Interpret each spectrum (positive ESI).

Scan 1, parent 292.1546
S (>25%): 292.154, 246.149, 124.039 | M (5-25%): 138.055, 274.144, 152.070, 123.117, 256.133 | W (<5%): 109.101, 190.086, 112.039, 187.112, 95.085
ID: Likely formula C16H21NO4 ([M+H]+, ion C16H22NO4+). tR 308 s.
Assigned peaks: 292.154: C16H22NO4+ (precursor); 274.144: C16H20NO3+ (H2O lost); 256.133: C16H18NO2+ (2 H2O lost); 246.149: C15H20NO2+ (CH2O2 lost); 152.070: C8H10NO2+ (C8H12O2 lost); 138.055: C7H8NO2+ (C9H14O2 lost); 124.039: C6H6NO2+ (C10H16O2 lost); 123.117: C9H15+ (C7H7NO4 lost)

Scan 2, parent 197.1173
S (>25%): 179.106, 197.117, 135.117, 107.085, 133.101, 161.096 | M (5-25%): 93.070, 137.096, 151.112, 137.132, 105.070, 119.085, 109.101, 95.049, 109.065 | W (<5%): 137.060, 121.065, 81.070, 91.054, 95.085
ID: Loliolide, C11H16O3, [M+H]+, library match (level 2). SMILES CC1(C)CC(O)CC2(C)OC(=O)C=C12 No standard was run, so an isomer is possible. (Benzofurans). tR 301 s.
Assigned peaks: 197.117: C11H17O3+ (precursor); 179.106: C11H15O2+ (H2O lost); 161.096: C11H13O+ (2 H2O lost); 151.112: C10H15O+ (CH2O2 lost); 137.096: C9H13O+ (C2H4O2 lost); 137.060: C8H9O2+ (C3H8O lost); 135.117: C10H15+ (CH2O3 lost); 121.065: C8H9O+ (C3H8O2 lost); 119.085: C9H11+ (C2H6O3 lost); 109.101: C8H13+ (C3H4O3 lost); 109.065: C7H9O+ (C4H8O2 lost); 107.085: C8H11+ (C3H6O3 lost); 105.070: C8H9+ (C3H8O3 lost); 95.085: C7H11+ (C4H6O3 lost); 95.049: C6H7O+ (C5H10O2 lost); 93.070: C7H9+ (C4H8O3 lost); 91.054: C7H7+ (C4H10O3 lost); 81.070: C6H9+ (C5H8O3 lost)

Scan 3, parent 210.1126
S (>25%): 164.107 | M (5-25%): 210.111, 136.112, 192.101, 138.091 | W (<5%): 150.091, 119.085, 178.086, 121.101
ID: Likely formula C11H15NO3 ([M+H]+, ion C11H16NO3+). tR 303 s.
Assigned peaks: 210.111: C11H16NO3+ (precursor); 192.101: C11H14NO2+ (H2O lost); 164.107: C10H14NO+ (CH2O2 lost); 150.091: C9H12NO+ (C2H4O2 lost); 138.091: C8H12NO+ (C3H4O2 lost); 136.112: C9H14N+ (C2H2O3 lost); 119.085: C9H11+ (C2H5NO3 lost)

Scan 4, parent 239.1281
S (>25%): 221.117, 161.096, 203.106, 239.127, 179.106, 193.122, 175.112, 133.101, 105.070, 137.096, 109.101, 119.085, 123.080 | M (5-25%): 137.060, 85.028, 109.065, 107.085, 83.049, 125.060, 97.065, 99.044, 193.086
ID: Likely formula C13H18O4 ([M+H]+, ion C13H19O4+). tR 316 s.
Assigned peaks: 239.127: C13H19O4+ (precursor); 221.117: C13H17O3+ (H2O lost); 203.106: C13H15O2+ (2 H2O lost); 193.122: C12H17O2+ (CH2O2 lost); 193.086: C11H13O3+ (C2H6O lost); 179.106: C11H15O2+ (C2H4O2 lost); 175.112: C12H15O+ (CH2O2 + H2O lost); 161.096: C11H13O+ (C2H6O3 lost); 137.096: C9H13O+ (C4H6O3 lost); 137.060: C8H9O2+ (C5H10O2 lost); 125.060: C7H9O2+ (C6H10O2 lost); 119.085: C9H11+ (C4H8O4 lost); 109.101: C8H13+ (C5H6O4 lost); 109.065: C7H9O+ (C6H10O3 lost); 107.085: C8H11+ (C5H8O4 lost); 105.070: C8H9+ (C5H10O4 lost); 99.044: C5H7O2+ (C8H12O2 lost); 97.065: C6H9O+ (C7H10O3 lost); 85.028: C4H5O2+ (C9H14O2 lost); 83.049: C5H7O+ (C8H12O3 lost)

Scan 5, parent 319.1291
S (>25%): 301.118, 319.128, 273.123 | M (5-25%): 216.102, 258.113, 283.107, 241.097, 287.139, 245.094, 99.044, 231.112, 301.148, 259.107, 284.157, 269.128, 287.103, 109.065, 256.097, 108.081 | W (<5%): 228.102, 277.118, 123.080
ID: The ion is C16H19N2O5+. tR 312 s.
Assigned peaks: 319.128: C16H19N2O5+ (precursor); 301.118: C16H17N2O4+ (H2O lost); 287.103: C15H15N2O4+ (CH4O lost); 283.107: C16H15N2O3+ (2 H2O lost); 277.118: C14H17N2O4+ (C2H2O lost); 273.123: C15H17N2O3+ (CH2O2 lost); 259.107: C14H15N2O3+ (C2H4O2 lost); 258.113: C15H16NO3+ (CH3NO2 lost); 256.097: C15H14NO3+ (CH5NO2 lost); 241.097: C14H13N2O2+ (C2H6O3 lost); 231.112: C13H15N2O2+ (C3H4O3 lost); 228.102: C14H14NO2+ (C2H5NO3 lost); 216.102: C13H14NO2+ (C3H5NO3 lost); 109.065: C7H9O+; 108.081: C7H10N+; 99.044: C5H7O2+

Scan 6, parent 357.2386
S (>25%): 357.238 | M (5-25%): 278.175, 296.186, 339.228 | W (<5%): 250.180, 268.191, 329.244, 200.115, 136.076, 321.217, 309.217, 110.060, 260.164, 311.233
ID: The ion is C18H33N2O5+. tR 303 s.
Assigned peaks: 357.238: C18H33N2O5+ (precursor); 339.228: C18H31N2O4+ (H2O lost); 329.244: C17H33N2O4+ (CO lost); 321.217: C18H29N2O3+ (2 H2O lost); 309.217: C17H29N2O3+ (CH4O2 lost); 296.186: C16H26NO4+ (C2H7NO lost); 278.175: C16H24NO3+ (C2H9NO2 lost); 268.191: C15H26NO3+ (C3H7NO2 lost); 250.180: C15H24NO2+ (C3H9NO3 lost); 136.076: C8H10NO+; 110.060: C6H8NO+

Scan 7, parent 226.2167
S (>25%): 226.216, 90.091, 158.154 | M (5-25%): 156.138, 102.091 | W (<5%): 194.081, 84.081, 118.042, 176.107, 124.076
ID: The ion is C14H28NO+. tR 300 s.
Assigned peaks: 226.216: C14H28NO+ (precursor); 158.154: C9H20NO+ (C5H8 lost); 156.138: C9H18NO+ (C5H10 lost); 102.091: C5H12NO+ (C9H16 lost); 90.091: C4H12NO+ (C10H16 lost); 84.081: C5H10N+ (C9H18O lost)

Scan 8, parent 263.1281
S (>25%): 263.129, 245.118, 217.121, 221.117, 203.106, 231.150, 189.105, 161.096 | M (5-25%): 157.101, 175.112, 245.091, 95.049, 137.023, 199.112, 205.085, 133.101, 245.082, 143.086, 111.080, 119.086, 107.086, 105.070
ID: The ion is C15H19O4+. tR 315 s.
Assigned peaks: 263.129: C15H19O4+ (precursor); 245.118: C15H17O3+ (H2O lost); 221.117: C13H17O3+ (C2H2O lost); 203.106: C13H15O2+ (C2H4O2 lost); 199.112: C14H15O+ (CH2O2 + H2O lost); 175.112: C12H15O+ (C3H4O3 lost); 161.096: C11H13O+ (C4H6O3 lost); 157.101: C12H13+ (C3H6O4 lost); 143.086: C11H11+ (C4H8O4 lost); 137.023: C7H5O3+ (C8H14O lost); 119.086: C9H11+ (C6H8O4 lost); 111.080: C7H11O+ (C8H8O3 lost); 107.086: C8H11+ (C7H8O4 lost); 105.070: C8H9+ (C7H10O4 lost); 95.049: C6H7O+ (C9H12O3 lost)

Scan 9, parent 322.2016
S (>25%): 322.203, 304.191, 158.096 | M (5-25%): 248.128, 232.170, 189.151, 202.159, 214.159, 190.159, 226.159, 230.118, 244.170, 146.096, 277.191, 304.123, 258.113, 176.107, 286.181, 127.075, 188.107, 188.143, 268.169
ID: The ion is C18H28NO4+. tR 298 s.
Assigned peaks: 322.203: C18H28NO4+ (precursor); 304.191: C18H26NO3+ (H2O lost); 286.181: C18H24NO2+ (2 H2O lost); 268.169: C18H22NO+ (3 H2O lost); 248.128: C14H18NO3+ (C4H10O lost); 244.170: C16H22NO+ (C2H6O3 lost); 232.170: C15H22NO+ (C3H6O3 lost); 226.159: C16H20N+ (C2H8O4 lost); 214.159: C15H20N+ (C3H8O4 lost); 202.159: C14H20N+ (C4H8O4 lost); 190.159: C13H20N+ (C5H8O4 lost); 189.151: C13H19N+•; 188.143: C13H18N+ (C5H10O4 lost); 188.107: C12H14NO+ (C6H14O3 lost); 176.107: C11H14NO+ (C7H14O3 lost); 158.096: C11H12N+ (C7H16O4 lost); 146.096: C10H12N+ (C8H16O4 lost); 127.075: C7H11O2+ (C11H17NO2 lost)

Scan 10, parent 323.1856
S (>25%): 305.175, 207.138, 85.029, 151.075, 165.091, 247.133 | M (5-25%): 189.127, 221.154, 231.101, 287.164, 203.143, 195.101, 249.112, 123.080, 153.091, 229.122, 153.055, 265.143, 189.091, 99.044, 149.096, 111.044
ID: The ion is C18H27O5+. tR 315 s.
Assigned peaks: 305.175: C18H25O4+ (H2O lost); 287.164: C18H23O3+ (2 H2O lost); 265.143: C15H21O4+ (C3H6O lost); 249.112: C14H17O4+ (C4H10O lost); 247.133: C15H19O3+ (C3H8O2 lost); 229.122: C15H17O2+ (C3H10O3 lost); 221.154: C14H21O2+ (C4H6O3 lost); 207.138: C13H19O2+ (C5H8O3 lost); 203.143: C14H19O+ (C4H8O4 lost); 195.101: C11H15O3+ (C7H12O2 lost); 189.127: C13H17O+ (C5H10O4 lost); 189.091: C12H13O2+ (C6H14O3 lost); 165.091: C10H13O2+ (C8H14O3 lost); 153.091: C9H13O2+ (C9H14O3 lost); 153.055: C8H9O3+ (C10H18O2 lost); 151.075: C9H11O2+ (C9H16O3 lost); 149.096: C10H13O+ (C8H14O4 lost); 111.044: C6H7O2+; 99.044: C5H7O2+; 85.029: C4H5O2+

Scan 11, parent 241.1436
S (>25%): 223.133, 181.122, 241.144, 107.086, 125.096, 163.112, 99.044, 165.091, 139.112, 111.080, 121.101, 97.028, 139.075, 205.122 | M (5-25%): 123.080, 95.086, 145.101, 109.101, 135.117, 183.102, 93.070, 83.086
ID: Likely formula C13H20O4 ([M+H]+, ion C13H21O4+). tR 302 s.
Assigned peaks: 241.144: C13H21O4+ (precursor); 223.133: C13H19O3+ (H2O lost); 205.122: C13H17O2+ (2 H2O lost); 183.102: C10H15O3+ (C3H6O lost); 181.122: C11H17O2+ (C2H4O2 lost); 165.091: C10H13O2+ (C3H8O2 lost); 163.112: C11H15O+ (C2H6O3 lost); 139.112: C9H15O+ (C4H6O3 lost); 139.075: C8H11O2+ (C5H10O2 lost); 135.117: C10H15+ (C3H6O4 lost); 125.096: C8H13O+ (C5H8O3 lost); 111.080: C7H11O+ (C6H10O3 lost); 109.101: C8H13+ (C5H8O4 lost); 107.086: C8H11+ (C5H10O4 lost); 99.044: C5H7O2+ (C8H14O2 lost); 97.028: C5H5O2+ (C8H16O2 lost); 95.086: C7H11+ (C6H10O4 lost); 93.070: C7H9+ (C6H12O4 lost); 83.086: C6H11+ (C7H10O4 lost)

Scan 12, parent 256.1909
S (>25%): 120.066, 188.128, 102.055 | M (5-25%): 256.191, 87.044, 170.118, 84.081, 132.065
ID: The ion is C14H26NO3+. tR 314 s.
Assigned peaks: 256.191: C14H26NO3+ (precursor); 188.128: C9H18NO3+ (C5H8 lost); 170.118: C9H16NO2+ (C5H10O lost); 132.065: C5H10NO3+ (C9H16 lost); 120.066: C4H10NO3+ (C10H16 lost); 102.055: C4H8NO2+ (C10H18O lost); 87.044: C4H7O2+ (C10H19NO lost); 84.081: C5H10N+ (C9H16O3 lost)

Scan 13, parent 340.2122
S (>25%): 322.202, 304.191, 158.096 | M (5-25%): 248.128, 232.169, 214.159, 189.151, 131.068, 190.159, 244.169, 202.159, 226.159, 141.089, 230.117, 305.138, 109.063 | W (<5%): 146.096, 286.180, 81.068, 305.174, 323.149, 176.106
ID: Likely formula C18H29NO5 ([M+H]+, ion C18H30NO5+). tR 314 s.
Assigned peaks: 322.202: C18H28NO4+ (H2O lost); 305.174: C18H25O4+ (H2O + NH3 lost); 304.191: C18H26NO3+ (2 H2O lost); 286.180: C18H24NO2+ (3 H2O lost); 244.169: C16H22NO+ (C2H8O4 lost); 232.169: C15H22NO+ (C3H8O4 lost); 226.159: C16H20N+ (C2H10O5 lost); 214.159: C15H20N+ (C3H10O5 lost); 202.159: C14H20N+ (C4H10O5 lost); 190.159: C13H20N+ (C5H10O5 lost); 158.096: C11H12N+ (C7H18O5 lost); 146.096: C10H12N+ (C8H18O5 lost)

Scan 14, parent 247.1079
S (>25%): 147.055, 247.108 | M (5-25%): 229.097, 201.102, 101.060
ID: Likely formula C13H14N2O3 ([M+H]+, ion C13H15N2O3+). tR 305 s.
Candidates for C13H14N2O3 [M+H]+, with the chance of each: 0.06 5-(4-oxoquinazolin-3-yl)pentanoic acid, O=C(O)CCCCn1cnc2ccccc2c1=O; 0.04 2,2-dimethyl-3-(4-oxoquinazolin-3-yl)propanoic acid, CC(C)(Cn1cnc2ccccc2c1=O)C(=O)O; 0.90 not listed
Assigned peaks: 247.108: C13H15N2O3+ (precursor); 229.097: C13H13N2O2+ (H2O lost); 201.102: C12H13N2O+ (CH2O2 lost); 147.055: C8H7N2O+ (C5H8O2 lost); 101.060: C5H9O2+ (C8H6N2O lost)

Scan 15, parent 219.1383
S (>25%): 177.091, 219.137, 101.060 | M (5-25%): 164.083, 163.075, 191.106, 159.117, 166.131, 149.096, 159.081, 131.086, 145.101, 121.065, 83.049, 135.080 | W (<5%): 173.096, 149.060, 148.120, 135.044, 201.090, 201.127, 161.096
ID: The ion is C14H19O2+. tR 312 s.
Assigned peaks: 219.137: C14H19O2+ (precursor); 191.106: C12H15O2+ (C2H4 lost); 177.091: C11H13O2+ (C3H6 lost); 173.096: C12H13O+ (C2H6O lost); 164.083: C10H12O2+•; 163.075: C10H11O2+ (C4H8 lost); 159.117: C12H15+ (C2H4O2 lost); 159.081: C11H11O+ (C3H8O lost); 149.096: C10H13O+ (C4H6O lost); 149.060: C9H9O2+ (C5H10 lost); 135.080: C9H11O+ (C5H8O lost); 131.086: C10H11+ (C4H8O2 lost); 121.065: C8H9O+ (C6H10O lost); 101.060: C5H9O2+ (C9H10 lost); 83.049: C5H7O+ (C9H12O lost)

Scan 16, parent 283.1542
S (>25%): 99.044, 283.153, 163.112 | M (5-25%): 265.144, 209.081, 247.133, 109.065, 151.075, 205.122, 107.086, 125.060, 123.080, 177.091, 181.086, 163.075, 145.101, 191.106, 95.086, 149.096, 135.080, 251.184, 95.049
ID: The ion is C15H23O5+. tR 310 s.
Assigned peaks: 283.153: C15H23O5+ (precursor); 265.144: C15H21O4+ (H2O lost); 247.133: C15H19O3+ (2 H2O lost); 209.081: C11H13O4+ (C4H10O lost); 205.122: C13H17O2+ (C2H6O3 lost); 191.106: C12H15O2+ (C3H8O3 lost); 181.086: C10H13O3+ (C5H10O2 lost); 177.091: C11H13O2+ (C4H10O3 lost); 163.112: C11H15O+ (C4H8O4 lost); 163.075: C10H11O2+ (C5H12O3 lost); 151.075: C9H11O2+ (C6H12O3 lost); 149.096: C10H13O+ (C5H10O4 lost); 135.080: C9H11O+ (C6H12O4 lost); 125.060: C7H9O2+ (C8H14O3 lost); 109.065: C7H9O+ (C8H14O4 lost); 107.086: C8H11+ (C7H12O5 lost); 99.044: C5H7O2+ (C10H16O3 lost); 95.086: C7H11+ (C8H12O5 lost); 95.049: C6H7O+ (C9H16O4 lost)

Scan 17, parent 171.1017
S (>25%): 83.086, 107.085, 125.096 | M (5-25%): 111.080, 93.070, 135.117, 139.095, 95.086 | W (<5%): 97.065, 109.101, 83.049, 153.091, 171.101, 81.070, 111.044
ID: The ion is C9H15O3+. Likely class: Lactones. tR 302 s.
Assigned peaks: 171.101: C9H15O3+ (precursor); 153.091: C9H13O2+ (H2O lost); 125.096: C8H13O+ (CH2O2 lost); 111.080: C7H11O+ (C2H4O2 lost); 109.101: C8H13+ (CH2O3 lost); 107.085: C8H11+ (CH2O2 + H2O lost); 97.065: C6H9O+ (C3H6O2 lost); 95.086: C7H11+ (C2H4O3 lost); 93.070: C7H9+ (C2H6O3 lost); 83.086: C6H11+ (C3H4O3 lost); 83.049: C5H7O+ (C4H8O2 lost)

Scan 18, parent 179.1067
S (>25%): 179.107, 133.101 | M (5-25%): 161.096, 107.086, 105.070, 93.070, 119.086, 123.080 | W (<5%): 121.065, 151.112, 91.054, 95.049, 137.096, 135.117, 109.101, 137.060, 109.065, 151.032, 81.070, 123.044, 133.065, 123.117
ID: The ion is C11H15O2+. May be an in-source fragment. tR 297 s.
Assigned peaks: 179.107: C11H15O2+ (precursor); 161.096: C11H13O+ (H2O lost); 151.112: C10H15O+ (CO lost); 137.096: C9H13O+ (C2H2O lost); 137.060: C8H9O2+ (C3H6 lost); 135.117: C10H15+ (CO2 lost); 133.065: C9H9O+ (C2H6O lost); 123.117: C9H15+ (C2O2 lost); 123.044: C7H7O2+ (C4H8 lost); 121.065: C8H9O+ (C3H6O lost); 119.086: C9H11+ (C2H4O2 lost); 109.101: C8H13+ (C3H2O2 lost); 109.065: C7H9O+ (C4H6O lost); 107.086: C8H11+ (C3H4O2 lost); 105.070: C8H9+ (C3H6O2 lost); 95.049: C6H7O+ (C5H8O lost); 93.070: C7H9+ (C4H6O2 lost); 91.054: C7H7+ (C4H8O2 lost); 81.070: C6H9+ (C5H6O2 lost)

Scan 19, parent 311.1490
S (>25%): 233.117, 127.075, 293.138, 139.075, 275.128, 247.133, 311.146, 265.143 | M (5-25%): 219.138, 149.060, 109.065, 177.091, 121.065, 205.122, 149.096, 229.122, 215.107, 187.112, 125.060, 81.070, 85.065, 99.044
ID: Likely formula C16H22O6 ([M+H]+, ion C16H23O6+). tR 306 s.
Assigned peaks: 311.146: C16H23O6+ (precursor); 293.138: C16H21O5+ (H2O lost); 275.128: C16H19O4+ (2 H2O lost); 265.143: C15H21O4+ (CH2O2 lost); 247.133: C15H19O3+ (CH2O2 + H2O lost); 233.117: C14H17O3+ (C2H6O3 lost); 229.122: C15H17O2+ (CH6O4 lost); 219.138: C14H19O2+ (C2H4O4 lost); 215.107: C14H15O2+ (C2H8O4 lost); 205.122: C13H17O2+ (C3H6O4 lost); 187.112: C13H15O+ (C3H8O5 lost); 177.091: C11H13O2+ (C5H10O4 lost); 149.096: C10H13O+ (C6H10O5 lost); 149.060: C9H9O2+ (C7H14O4 lost); 139.075: C8H11O2+ (C8H12O4 lost); 127.075: C7H11O2+ (C9H12O4 lost); 125.060: C7H9O2+ (C9H14O4 lost); 121.065: C8H9O+ (C8H14O5 lost); 109.065: C7H9O+; 99.044: C5H7O2+; 85.065: C5H9O+; 81.070: C6H9+

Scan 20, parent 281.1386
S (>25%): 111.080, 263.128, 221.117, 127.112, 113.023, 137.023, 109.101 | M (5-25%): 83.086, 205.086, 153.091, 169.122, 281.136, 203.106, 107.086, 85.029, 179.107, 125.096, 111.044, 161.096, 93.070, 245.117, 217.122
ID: Likely formula C15H20O5 ([M+H]+, ion C15H21O5+). tR 313 s.
Assigned peaks: 281.136: C15H21O5+ (precursor); 263.128: C15H19O4+ (H2O lost); 245.117: C15H17O3+ (2 H2O lost); 221.117: C13H17O3+ (C2H4O2 lost); 217.122: C14H17O2+ (CH2O2 + H2O lost); 205.086: C12H13O3+ (C3H8O2 lost); 203.106: C13H15O2+ (C2H6O3 lost); 179.107: C11H15O2+ (C4H6O3 lost); 169.122: C10H17O2+ (C5H4O3 lost); 161.096: C11H13O+ (C4H8O4 lost); 153.091: C9H13O2+ (C6H8O3 lost); 137.023: C7H5O3+ (C8H16O2 lost); 127.112: C8H15O+ (C7H6O4 lost); 125.096: C8H13O+ (C7H8O4 lost); 113.023: C5H5O3+ (C10H16O2 lost); 111.080: C7H11O+ (C8H10O4 lost); 111.044: C6H7O2+ (C9H14O3 lost); 109.101: C8H13+ (C7H8O5 lost); 107.086: C8H11+ (C7H10O5 lost); 93.070: C7H9+ (C8H12O5 lost); 85.029: C4H5O2+ (C11H16O3 lost); 83.086: C6H11+ (C9H10O5 lost)

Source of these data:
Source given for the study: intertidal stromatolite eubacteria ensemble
Acquired on: Q Exactive
Study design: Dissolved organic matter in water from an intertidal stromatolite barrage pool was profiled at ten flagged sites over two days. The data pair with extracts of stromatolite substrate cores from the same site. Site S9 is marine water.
Site: S7
Setting: stromatolite barrage pool
Material: pool water (dissolved organic matter)
Method: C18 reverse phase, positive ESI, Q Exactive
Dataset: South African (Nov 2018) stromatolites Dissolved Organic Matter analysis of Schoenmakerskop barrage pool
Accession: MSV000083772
